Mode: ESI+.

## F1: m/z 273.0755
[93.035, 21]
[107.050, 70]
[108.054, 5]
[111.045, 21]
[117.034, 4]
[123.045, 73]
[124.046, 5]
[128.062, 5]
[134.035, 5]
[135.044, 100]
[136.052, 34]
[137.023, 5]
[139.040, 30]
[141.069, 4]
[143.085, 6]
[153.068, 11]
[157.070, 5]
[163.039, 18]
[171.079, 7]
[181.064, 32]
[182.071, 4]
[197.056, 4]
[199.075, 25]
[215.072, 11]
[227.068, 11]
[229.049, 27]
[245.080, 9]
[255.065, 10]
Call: Ion C15H13O5+, likely [M+H]+ of C15H12O5; structure open. Estimated probability 0.86. Eluted at 78 s.
Fragment ions: 255.065 = C15H11O4+ | 245.080 = C14H13O4+ | 229.049 = C13H9O4+ | 199.075 = C13H11O2+ | 181.064 = C13H9O+ | 143.085 = C11H11+ | 141.069 = C11H9+ | 139.040 = C7H7O3+ | 137.023 = C7H5O3+ | 136.052 = C8H8O2+• | 135.044 = C8H7O2+ | 123.045 = C7H7O2+ | 117.034 = C8H5O+ | 111.045 = C6H7O2+ | 107.050 = C7H7O+ | 93.035 = C6H5O+

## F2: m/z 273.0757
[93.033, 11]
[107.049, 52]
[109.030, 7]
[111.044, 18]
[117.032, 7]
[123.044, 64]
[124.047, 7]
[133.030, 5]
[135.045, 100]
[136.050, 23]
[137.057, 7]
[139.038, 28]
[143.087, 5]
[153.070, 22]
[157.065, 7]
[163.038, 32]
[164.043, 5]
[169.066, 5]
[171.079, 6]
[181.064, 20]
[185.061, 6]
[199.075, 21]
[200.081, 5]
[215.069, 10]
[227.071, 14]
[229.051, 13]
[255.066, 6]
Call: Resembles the [M+H]+ spectrum of piceatannol (Oc1cc(O)cc(C=Cc2ccc(O)c(O)c2)c1, m/z 245.0808); the precursor differs by +CO. (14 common, 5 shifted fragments) Formula C15H12O5, [M+H]+. The formula is firmer than the structure. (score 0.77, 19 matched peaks). Eluted at 111 s.
Fragment ions: 255.066 = C15H11O4+ | 227.071 = C14H11O3+ | 199.075 = C13H11O2+ | 185.061 = C12H9O2+ | 181.064 = C13H9O+ | 157.065 = C11H9O+ | 153.070 = C12H9+ | 139.038 = C7H7O3+ | 135.045 = C8H7O2+ | 123.044 = C7H7O2+ | 111.044 = C6H7O2+ | 107.049 = C7H7O+

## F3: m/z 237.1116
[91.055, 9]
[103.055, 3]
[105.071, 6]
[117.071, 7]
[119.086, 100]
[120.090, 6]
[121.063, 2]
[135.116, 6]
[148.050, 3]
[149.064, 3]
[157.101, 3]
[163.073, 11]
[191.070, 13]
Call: Ion C13H17O4+, likely [M+H]+ of C13H16O4; structure open. Estimated probability 0.94. Eluted at 272 s.
Fragment ions: 191.070 = C11H11O3+ | 135.116 = C10H15+ | 119.086 = C9H11+ | 105.071 = C8H9+ | 91.055 = C7H7+

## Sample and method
Source given for the study: food metagenome
Instrument: maXis
Preparation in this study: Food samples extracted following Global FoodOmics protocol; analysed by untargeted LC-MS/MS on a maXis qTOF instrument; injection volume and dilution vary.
Material: hing powder
Method: dilution 10x
Data set: GFOP - subsets - Qemistree
